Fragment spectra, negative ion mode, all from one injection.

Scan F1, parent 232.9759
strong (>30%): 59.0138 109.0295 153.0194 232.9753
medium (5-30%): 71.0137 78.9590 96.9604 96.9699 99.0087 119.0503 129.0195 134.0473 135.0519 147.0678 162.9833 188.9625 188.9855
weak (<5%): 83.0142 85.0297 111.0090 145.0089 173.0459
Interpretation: Ion C7H5O7S-, likely [M-H]- of C7H6O7S; structure open. Collision energy 27.5.
Structure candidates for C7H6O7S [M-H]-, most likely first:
- 3,5-Dihydroxybenzoic acid sulfate, O=C(O)c1cc(O)cc(OS(=O)(=O)O)c1 (0.14)
- 2-Hydroxy-5-(sulfooxy)benzoic acid, O=C(O)c1cc(OS(=O)(=O)O)ccc1O (0.06)
- 4-Hydroxy-3-(sulfooxy)benzoic acid, O=C(O)c1ccc(O)c(OS(=O)(=O)O)c1 (0.06)
- O=C(O)c1ccc(OS(=O)(=O)O)c(O)c1 (0.06)
- 2-hydroxy-4-sulfooxybenzoic acid, O=C(O)c1ccc(OS(=O)(=O)O)cc1O (0.04)
- something else (0.64)
Peaks:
- m/z 71.0137 C3H3O2- (loss of C4H2O5S)
- m/z 96.9604 HO4S- (loss of C7H4O3)
- m/z 99.0087 C4H3O3- (loss of C3H2O4S)
- m/z 109.0295 C6H5O2- (loss of CO5S)
- m/z 111.0090 C5H3O3- (loss of C2H2O4S)
- m/z 129.0195 C5H5O4- (loss of C2O3S)
- m/z 153.0194 C7H5O4- (loss of SO3)
- m/z 232.9753 C7H5O7S- (precursor)

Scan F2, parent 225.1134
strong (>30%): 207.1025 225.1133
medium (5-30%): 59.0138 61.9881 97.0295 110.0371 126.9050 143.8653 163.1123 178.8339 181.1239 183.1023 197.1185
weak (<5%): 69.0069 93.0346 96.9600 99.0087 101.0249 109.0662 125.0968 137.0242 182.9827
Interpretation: Ion formula C12H17O4-; adduct and structure open. Collision energy 27.5.
Peaks:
- m/z 59.0138 C2H3O2- (loss of C10H14O2)
- m/z 93.0346 C6H5O- (loss of C6H12O3)
- m/z 97.0295 C5H5O2- (loss of C7H12O2)
- m/z 99.0087 C4H3O3- (loss of C8H14O)
- m/z 101.0249 C4H5O3- (loss of C8H12O)
- m/z 109.0662 C7H9O- (loss of C5H8O3)
- m/z 110.0371 C6H6O2-•
- m/z 125.0968 C8H13O- (loss of C4H4O3)
- m/z 137.0242 C7H5O3- (loss of C5H12O)
- m/z 163.1123 C11H15O- (loss of CH2O3)
- m/z 181.1239 C11H17O2- (loss of CO2)
- m/z 183.1023 C10H15O3- (loss of C2H2O)
- m/z 197.1185 C11H17O3- (loss of CO)
- m/z 207.1025 C12H15O3- (loss of H2O)
- m/z 225.1133 C12H17O4- (precursor)

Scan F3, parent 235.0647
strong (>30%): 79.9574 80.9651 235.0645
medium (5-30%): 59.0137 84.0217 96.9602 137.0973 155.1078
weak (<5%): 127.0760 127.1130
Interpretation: Ion C9H15O5S-, likely [M-H]- of C9H16O5S; structure open. Collision energy 27.5.
Peaks:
- m/z 59.0137 C2H3O2- (loss of C7H12O3S)
- m/z 80.9651 HO3S- (loss of C9H14O2)
- m/z 96.9602 HO4S- (loss of C9H14O)
- m/z 127.0760 C7H11O2- (loss of C2H4O3S)
- m/z 137.0973 C9H13O- (loss of H2O4S)
- m/z 155.1078 C9H15O2- (loss of SO3)
- m/z 235.0645 C9H15O5S- (precursor)

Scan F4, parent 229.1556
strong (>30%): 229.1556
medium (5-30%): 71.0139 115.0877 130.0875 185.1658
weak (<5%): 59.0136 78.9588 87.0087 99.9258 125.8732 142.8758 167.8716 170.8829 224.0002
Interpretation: Ion C11H21N2O3-, likely [M-H]- of C11H22N2O3; structure open. Class: Carboxylic acids and derivatives. Collision energy 27.5.
Structure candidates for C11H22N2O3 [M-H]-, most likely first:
- Valylleucine, CC(C)CC(NC(=O)C(N)C(C)C)C(=O)O (0.19)
- ValylIsoleucine, CCC(C)C(NC(=O)C(N)C(C)C)C(=O)O (0.10)
- something else (0.71)
Peaks:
- m/z 59.0136 C2H3O2- (loss of C9H18N2O)
- m/z 71.0139 C3H3O2- (loss of C8H18N2O)
- m/z 87.0087 C3H3O3- (loss of C8H18N2)
- m/z 115.0877 C5H11N2O- (loss of C6H10O2)
- m/z 130.0875 C6H12NO2- (loss of C5H9NO)
- m/z 185.1658 C10H21N2O- (loss of CO2)
- m/z 229.1556 C11H21N2O3- (precursor)

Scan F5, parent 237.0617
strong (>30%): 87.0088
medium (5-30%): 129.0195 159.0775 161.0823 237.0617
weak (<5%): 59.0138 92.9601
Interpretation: Ion formula C8H13O8-; adduct and structure open. Collision energy 27.5.
Peaks:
- m/z 87.0088 C3H3O3- (loss of C5H10O5)
- m/z 129.0195 C5H5O4- (loss of C3H8O4)
- m/z 237.0617 C8H13O8- (precursor)

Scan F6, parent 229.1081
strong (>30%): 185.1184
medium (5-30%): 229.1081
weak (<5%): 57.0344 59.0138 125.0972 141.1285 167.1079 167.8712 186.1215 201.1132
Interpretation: Ion C11H17O5-, likely [M-H]- of C11H18O5; structure open. Collision energy 27.5.
Peaks:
- m/z 141.1285 C9H17O- (loss of C2O4)
- m/z 185.1184 C10H17O3- (loss of CO2)
- m/z 229.1081 C11H17O5- (precursor)

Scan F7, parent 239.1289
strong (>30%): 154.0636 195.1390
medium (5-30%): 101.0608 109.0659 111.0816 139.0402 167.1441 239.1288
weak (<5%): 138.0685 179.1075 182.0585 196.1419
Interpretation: Ion formula C13H19O4-; adduct and structure open. Collision energy 27.5.
Peaks:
- m/z 101.0608 C5H9O2- (loss of C8H10O2)
- m/z 109.0659 C7H9O- (loss of C6H10O3)
- m/z 111.0816 C7H11O- (loss of C6H8O3)
- m/z 139.0402 C7H7O3- (loss of C6H12O)
- m/z 154.0636 C8H10O3-•
- m/z 167.1441 C11H19O- (loss of C2O3)
- m/z 179.1075 C11H15O2- (loss of C2H4O2)
- m/z 195.1390 C12H19O2- (loss of CO2)
- m/z 239.1288 C13H19O4- (precursor)

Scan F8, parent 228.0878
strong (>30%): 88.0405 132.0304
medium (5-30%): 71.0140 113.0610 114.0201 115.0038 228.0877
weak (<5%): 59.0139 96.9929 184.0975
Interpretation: Ion C10H14NO5-, likely [M-H]- of C10H15NO5; structure open. Collision energy 27.5.
Structure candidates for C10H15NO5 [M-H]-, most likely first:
- CCC=CCC(=O)NC(CC(=O)O)C(=O)O (in silico) (0.16)
- CC(C)=CCC(=O)NC(CC(=O)O)C(=O)O (in silico) (0.04)
- something else (0.80)
Peaks:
- m/z 71.0140 C3H3O2- (loss of C7H11NO3)
- m/z 88.0405 C3H6NO2- (loss of C7H8O3)
- m/z 113.0610 C6H9O2- (loss of C4H5NO3)
- m/z 114.0201 C4H4NO3- (loss of C6H10O2)
- m/z 115.0038 C4H3O4- (loss of C6H11NO)
- m/z 132.0304 C4H6NO4- (loss of C6H8O)
- m/z 228.0877 C10H14NO5- (precursor)

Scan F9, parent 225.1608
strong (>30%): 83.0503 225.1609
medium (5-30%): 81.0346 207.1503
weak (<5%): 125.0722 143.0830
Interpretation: Ion C12H21N2O2-, likely [M-H]- of C12H22N2O2; structure open. Collision energy 27.5.
Peaks:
- m/z 81.0346 C5H5O- (loss of C7H16N2O)
- m/z 83.0503 C5H7O- (loss of C7H14N2O)
- m/z 207.1503 C12H19N2O- (loss of H2O)
- m/z 225.1609 C12H21N2O2- (precursor)

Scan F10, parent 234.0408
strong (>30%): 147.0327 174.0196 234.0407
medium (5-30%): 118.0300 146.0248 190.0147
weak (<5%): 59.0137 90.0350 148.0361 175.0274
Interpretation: Ion formula C11H8NO5-; adduct and structure open. Collision energy 27.5.
Peaks:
- m/z 118.0300 C7H4NO- (loss of C4H4O4)
- m/z 147.0327 C8H5NO2-•
- m/z 234.0407 C11H8NO5- (precursor)

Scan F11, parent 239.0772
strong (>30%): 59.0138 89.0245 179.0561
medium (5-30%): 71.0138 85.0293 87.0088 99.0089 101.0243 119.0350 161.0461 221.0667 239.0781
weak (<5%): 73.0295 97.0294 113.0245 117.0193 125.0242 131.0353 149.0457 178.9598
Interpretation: Ion formula C8H15O8-; adduct and structure open. Class: Organooxygen compounds. Collision energy 27.5.
Peaks:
- m/z 59.0138 C2H3O2- (loss of C6H12O6)
- m/z 71.0138 C3H3O2- (loss of C5H12O6)
- m/z 85.0293 C4H5O2- (loss of C4H10O6)
- m/z 87.0088 C3H3O3- (loss of C5H12O5)
- m/z 89.0245 C3H5O3- (loss of C5H10O5)
- m/z 99.0089 C4H3O3- (loss of C4H12O5)
- m/z 101.0243 C4H5O3- (loss of C4H10O5)
- m/z 113.0245 C5H5O3- (loss of C3H10O5)
- m/z 119.0350 C4H7O4- (loss of C4H8O4)
- m/z 161.0461 C6H9O5- (loss of C2H6O3)
- m/z 179.0561 C6H11O6- (loss of C2H4O2)
- m/z 221.0667 C8H13O7- (loss of H2O)
- m/z 239.0781 C8H15O8- (precursor)

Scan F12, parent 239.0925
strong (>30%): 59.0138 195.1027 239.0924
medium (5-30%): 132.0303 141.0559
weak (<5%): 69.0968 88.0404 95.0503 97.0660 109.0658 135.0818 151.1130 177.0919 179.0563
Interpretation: Ion C12H15O5-, likely [M-H]- of C12H16O5; structure open. Collision energy 27.5.
Structure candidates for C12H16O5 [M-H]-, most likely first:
- O=C(O)CC=CCC1C(=O)CCC1CC(=O)O (in silico) (0.12)
- 2-carboxyethyl-5-furanpentanoic acid, O=C(O)CCCCc1ccc(CCC(=O)O)o1 (0.07)
- O=C(O)CC1CCC2OC3CC2(CCC3=O)O1 (0.07)
- O=C(O)CC1CCC2OC3CC2(CC2OC23)O1 (0.05)
- 3-methyl-5-carboxypropyl-2-furanpropanoic acid, Cc1cc(CCCC(=O)O)oc1CCC(=O)O (0.03)
- something else (0.66)
Peaks:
- m/z 59.0138 C2H3O2- (loss of C10H12O3)
- m/z 97.0660 C6H9O- (loss of C6H6O4)
- m/z 141.0559 C7H9O3- (loss of C5H6O2)
- m/z 195.1027 C11H15O3- (loss of CO2)
- m/z 239.0924 C12H15O5- (precursor)

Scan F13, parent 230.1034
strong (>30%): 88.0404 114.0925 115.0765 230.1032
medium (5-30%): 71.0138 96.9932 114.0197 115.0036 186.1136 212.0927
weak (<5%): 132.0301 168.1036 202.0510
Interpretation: Ion formula C10H16NO5-; adduct and structure open. Class: Carboxylic acids and derivatives. Collision energy 27.5.
Peaks:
- m/z 71.0138 C3H3O2- (loss of C7H13NO3)
- m/z 88.0404 C3H6NO2- (loss of C7H10O3)
- m/z 96.9932 C4HO3- (loss of C6H15NO2)
- m/z 114.0197 C4H4NO3- (loss of C6H12O2)
- m/z 114.0925 C6H12NO- (loss of C4H4O4)
- m/z 115.0036 C4H3O4- (loss of C6H13NO)
- m/z 115.0765 C6H11O2- (loss of C4H5NO3)
- m/z 132.0301 C4H6NO4- (loss of C6H10O)
- m/z 168.1036 C9H14NO2- (loss of CH2O3)
- m/z 186.1136 C9H16NO3- (loss of CO2)
- m/z 212.0927 C10H14NO4- (loss of H2O)
- m/z 230.1032 C10H16NO5- (precursor)

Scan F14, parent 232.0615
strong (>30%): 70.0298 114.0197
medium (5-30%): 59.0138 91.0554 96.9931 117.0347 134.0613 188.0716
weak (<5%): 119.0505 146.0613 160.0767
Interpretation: Ion formula C12H10NO4-; adduct and structure open. Class: Carboxylic acids and derivatives. Collision energy 27.5.
Peaks:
- m/z 59.0138 C2H3O2- (loss of C10H7NO2)
- m/z 70.0298 C3H4NO- (loss of C9H6O3)
- m/z 91.0554 C7H7- (loss of C5H3NO4)
- m/z 96.9931 C4HO3- (loss of C8H9NO)
- m/z 114.0197 C4H4NO3- (loss of C8H6O)
- m/z 117.0347 C8H5O- (loss of C4H5NO3)
- m/z 134.0613 C8H8NO- (loss of C4H2O3)
- m/z 160.0767 C10H10NO- (loss of C2O3)
- m/z 188.0716 C11H10NO2- (loss of CO2)

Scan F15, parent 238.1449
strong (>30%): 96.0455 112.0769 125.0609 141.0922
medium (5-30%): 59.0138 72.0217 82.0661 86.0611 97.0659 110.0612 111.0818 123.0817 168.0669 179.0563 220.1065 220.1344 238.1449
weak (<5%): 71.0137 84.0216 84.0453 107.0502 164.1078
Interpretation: Ion formula C13H20NO3-; adduct and structure open. Collision energy 27.5.
Peaks:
- m/z 59.0138 C2H3O2- (loss of C11H17NO)
- m/z 82.0661 C5H8N- (loss of C8H12O3)
- m/z 84.0453 C4H6NO- (loss of C9H14O2)
- m/z 86.0611 C4H8NO- (loss of C9H12O2)
- m/z 96.0455 C5H6NO- (loss of C8H14O2)
- m/z 97.0659 C6H9O- (loss of C7H11NO2)
- m/z 107.0502 C7H7O- (loss of C6H13NO2)
- m/z 110.0612 C6H8NO- (loss of C7H12O2)
- m/z 111.0818 C7H11O- (loss of C6H9NO2)
- m/z 112.0769 C6H10NO- (loss of C7H10O2)
- m/z 123.0817 C8H11O- (loss of C5H9NO2)
- m/z 125.0609 C7H9O2- (loss of C6H11NO)
- m/z 141.0922 C8H13O2- (loss of C5H7NO)
- m/z 164.1078 C10H14NO- (loss of C3H6O2)
- m/z 168.0669 C8H10NO3- (loss of C5H10)
- m/z 220.1344 C13H18NO2- (loss of H2O)
- m/z 238.1449 C13H20NO3- (precursor)

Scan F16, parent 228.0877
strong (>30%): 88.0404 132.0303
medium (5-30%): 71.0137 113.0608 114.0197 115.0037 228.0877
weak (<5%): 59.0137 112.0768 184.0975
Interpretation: Ion C10H14NO5-, likely [M-H]- of C10H15NO5; structure open. Collision energy 27.5.
Structure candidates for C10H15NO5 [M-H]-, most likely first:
- CCC=CCC(=O)NC(CC(=O)O)C(=O)O (in silico) (0.16)
- CC(C)=CCC(=O)NC(CC(=O)O)C(=O)O (in silico) (0.04)
- something else (0.80)
Peaks:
- m/z 71.0137 C3H3O2- (loss of C7H11NO3)
- m/z 88.0404 C3H6NO2- (loss of C7H8O3)
- m/z 113.0608 C6H9O2- (loss of C4H5NO3)
- m/z 114.0197 C4H4NO3- (loss of C6H10O2)
- m/z 115.0037 C4H3O4- (loss of C6H11NO)
- m/z 132.0303 C4H6NO4- (loss of C6H8O)
- m/z 228.0877 C10H14NO5- (precursor)

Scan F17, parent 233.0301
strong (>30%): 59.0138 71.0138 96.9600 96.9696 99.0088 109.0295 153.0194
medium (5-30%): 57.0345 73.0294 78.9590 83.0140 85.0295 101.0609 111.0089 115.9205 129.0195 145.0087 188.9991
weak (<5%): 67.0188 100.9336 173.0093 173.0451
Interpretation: Ion C8H9O8-, likely [M-H]- of C8H10O8; structure open. Collision energy 27.5.
Peaks:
- m/z 57.0345 C3H5O- (loss of C5H4O7)
- m/z 59.0138 C2H3O2- (loss of C6H6O6)
- m/z 67.0188 C4H3O- (loss of C4H6O7)
- m/z 71.0138 C3H3O2- (loss of C5H6O6)
- m/z 73.0294 C3H5O2- (loss of C5H4O6)
- m/z 83.0140 C4H3O2- (loss of C4H6O6)
- m/z 85.0295 C4H5O2- (loss of C4H4O6)
- m/z 99.0088 C4H3O3- (loss of C4H6O5)
- m/z 101.0609 C5H9O2- (loss of C3O6)
- m/z 109.0295 C6H5O2- (loss of C2H4O6)
- m/z 111.0089 C5H3O3- (loss of C3H6O5)
- m/z 129.0195 C5H5O4- (loss of C3H4O4)
- m/z 153.0194 C7H5O4- (loss of CH4O4)
- m/z 173.0093 C6H5O6- (loss of C2H4O2)

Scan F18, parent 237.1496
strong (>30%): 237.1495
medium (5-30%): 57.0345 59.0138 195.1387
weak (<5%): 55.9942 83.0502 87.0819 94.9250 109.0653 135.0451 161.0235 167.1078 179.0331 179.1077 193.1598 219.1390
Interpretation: Ion formula C14H21O3-; adduct and structure open. Collision energy 27.5.
Peaks:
- m/z 57.0345 C3H5O- (loss of C11H16O2)
- m/z 59.0138 C2H3O2- (loss of C12H18O)
- m/z 83.0502 C5H7O- (loss of C9H14O2)
- m/z 87.0819 C5H11O- (loss of C9H10O2)
- m/z 109.0653 C7H9O- (loss of C7H12O2)
- m/z 135.0451 C8H7O2- (loss of C6H14O)
- m/z 167.1078 C10H15O2- (loss of C4H6O)
- m/z 179.1077 C11H15O2- (loss of C3H6O)
- m/z 193.1598 C13H21O- (loss of CO2)
- m/z 195.1387 C12H19O2- (loss of C2H2O)
- m/z 219.1390 C14H19O2- (loss of H2O)
- m/z 237.1495 C14H21O3- (precursor)

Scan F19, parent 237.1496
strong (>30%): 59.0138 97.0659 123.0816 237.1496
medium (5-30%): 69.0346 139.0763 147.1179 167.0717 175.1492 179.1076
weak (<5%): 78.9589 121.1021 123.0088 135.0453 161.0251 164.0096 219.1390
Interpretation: Ion formula C14H21O3-; adduct and structure open. Class: Fatty Acyls. Collision energy 27.5.
Peaks:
- m/z 59.0138 C2H3O2- (loss of C12H18O)
- m/z 69.0346 C4H5O- (loss of C10H16O2)
- m/z 97.0659 C6H9O- (loss of C8H12O2)
- m/z 121.1021 C9H13- (loss of C5H8O3)
- m/z 123.0816 C8H11O- (loss of C6H10O2)
- m/z 135.0453 C8H7O2- (loss of C6H14O)
- m/z 139.0763 C8H11O2- (loss of C6H10O)
- m/z 147.1179 C11H15- (loss of C3H6O3)
- m/z 167.0717 C9H11O3- (loss of C5H10)
- m/z 175.1492 C13H19- (loss of CH2O3)
- m/z 179.1076 C11H15O2- (loss of C3H6O)
- m/z 219.1390 C14H19O2- (loss of H2O)
- m/z 237.1496 C14H21O3- (precursor)

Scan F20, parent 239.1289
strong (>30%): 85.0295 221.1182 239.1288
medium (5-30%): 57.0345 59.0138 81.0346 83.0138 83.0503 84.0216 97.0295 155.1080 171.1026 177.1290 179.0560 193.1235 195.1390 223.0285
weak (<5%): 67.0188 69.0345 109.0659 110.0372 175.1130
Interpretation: Ion formula C13H19O4-; adduct and structure open. Collision energy 27.5.
Peaks:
- m/z 57.0345 C3H5O- (loss of C10H14O3)
- m/z 59.0138 C2H3O2- (loss of C11H16O2)
- m/z 67.0188 C4H3O- (loss of C9H16O3)
- m/z 81.0346 C5H5O- (loss of C8H14O3)
- m/z 83.0138 C4H3O2- (loss of C9H16O2)
- m/z 83.0503 C5H7O- (loss of C8H12O3)
- m/z 85.0295 C4H5O2- (loss of C9H14O2)
- m/z 97.0295 C5H5O2- (loss of C8H14O2)
- m/z 155.1080 C9H15O2- (loss of C4H4O2)
- m/z 171.1026 C9H15O3- (loss of C4H4O)
- m/z 177.1290 C12H17O- (loss of CH2O3)
- m/z 193.1235 C12H17O2- (loss of CH2O2)
- m/z 195.1390 C12H19O2- (loss of CO2)
- m/z 221.1182 C13H17O3- (loss of H2O)
- m/z 239.1288 C13H19O4- (precursor)

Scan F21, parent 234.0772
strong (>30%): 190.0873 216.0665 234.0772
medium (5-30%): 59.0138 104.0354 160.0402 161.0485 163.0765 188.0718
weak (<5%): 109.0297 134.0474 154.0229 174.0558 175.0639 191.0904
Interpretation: Ion formula C12H12NO4-; adduct and structure open. Collision energy 27.5.
Peaks:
- m/z 59.0138 C2H3O2- (loss of C10H9NO2)
- m/z 104.0354 C3H6NO3- (loss of C9H6O)
- m/z 160.0402 C9H6NO2- (loss of C3H6O2)
- m/z 163.0765 C10H11O2- (loss of C2HNO2)
- m/z 188.0718 C11H10NO2- (loss of CH2O2)
- m/z 190.0873 C11H12NO2- (loss of CO2)
- m/z 216.0665 C12H10NO3- (loss of H2O)
- m/z 234.0772 C12H12NO4- (precursor)

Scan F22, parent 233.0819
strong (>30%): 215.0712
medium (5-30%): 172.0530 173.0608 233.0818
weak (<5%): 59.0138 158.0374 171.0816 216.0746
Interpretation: Ion formula C13H13O4-; adduct and structure open. Collision energy 27.5.
Peaks:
- m/z 173.0608 C11H9O2- (loss of C2H4O2)
- m/z 215.0712 C13H11O3- (loss of H2O)
- m/z 233.0818 C13H13O4- (precursor)

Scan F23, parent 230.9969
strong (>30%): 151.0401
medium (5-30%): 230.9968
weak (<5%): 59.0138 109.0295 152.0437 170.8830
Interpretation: Ion C8H7O6S-, likely [M-H]- of C8H8O6S; structure open. Collision energy 27.5.
Structure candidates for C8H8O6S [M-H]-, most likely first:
- 2-[4-(sulfooxy)phenyl]acetic acid, O=C(O)Cc1ccc(OS(=O)(=O)O)cc1 (0.35)
- 3-Hydroxyphenylaceitic acid sulfate, O=C(O)Cc1cccc(OS(=O)(=O)O)c1 (0.04)
- something else (0.61)
Peaks:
- m/z 151.0401 C8H7O3- (loss of SO3)
- m/z 230.9968 C8H7O6S- (precursor)

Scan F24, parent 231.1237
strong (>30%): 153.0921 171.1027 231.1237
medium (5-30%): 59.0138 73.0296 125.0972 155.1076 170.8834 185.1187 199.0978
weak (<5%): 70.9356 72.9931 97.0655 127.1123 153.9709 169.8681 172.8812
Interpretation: Ion formula C11H19O5-; adduct and structure open. Collision energy 27.5.
Peaks:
- m/z 59.0138 C2H3O2- (loss of C9H16O3)
- m/z 72.9931 C2HO3- (loss of C9H18O2)
- m/z 73.0296 C3H5O2- (loss of C8H14O3)
- m/z 125.0972 C8H13O- (loss of C3H6O4)
- m/z 127.1123 C8H15O- (loss of C3H4O4)
- m/z 153.0921 C9H13O2- (loss of C2H6O3)
- m/z 155.1076 C9H15O2- (loss of C2H4O3)
- m/z 171.1027 C9H15O3- (loss of C2H4O2)
- m/z 185.1187 C10H17O3- (loss of CH2O2)
- m/z 199.0978 C10H15O4- (loss of CH4O)
- m/z 231.1237 C11H19O5- (precursor)

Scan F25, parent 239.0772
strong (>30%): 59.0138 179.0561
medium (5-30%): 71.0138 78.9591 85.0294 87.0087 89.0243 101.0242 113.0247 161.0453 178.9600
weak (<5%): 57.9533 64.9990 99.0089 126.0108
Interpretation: Ion formula C8H15O8-; adduct and structure open. Class: Organooxygen compounds. Collision energy 27.5.
Peaks:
- m/z 59.0138 C2H3O2- (loss of C6H12O6)
- m/z 71.0138 C3H3O2- (loss of C5H12O6)
- m/z 85.0294 C4H5O2- (loss of C4H10O6)
- m/z 87.0087 C3H3O3- (loss of C5H12O5)
- m/z 89.0243 C3H5O3- (loss of C5H10O5)
- m/z 101.0242 C4H5O3- (loss of C4H10O5)
- m/z 113.0247 C5H5O3- (loss of C3H10O5)
- m/z 161.0453 C6H9O5- (loss of C2H6O3)
- m/z 179.0561 C6H11O6- (loss of C2H4O2)

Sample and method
Source given for the study: Sagittaria trifolia
Acquired on: Q Exactive
Title: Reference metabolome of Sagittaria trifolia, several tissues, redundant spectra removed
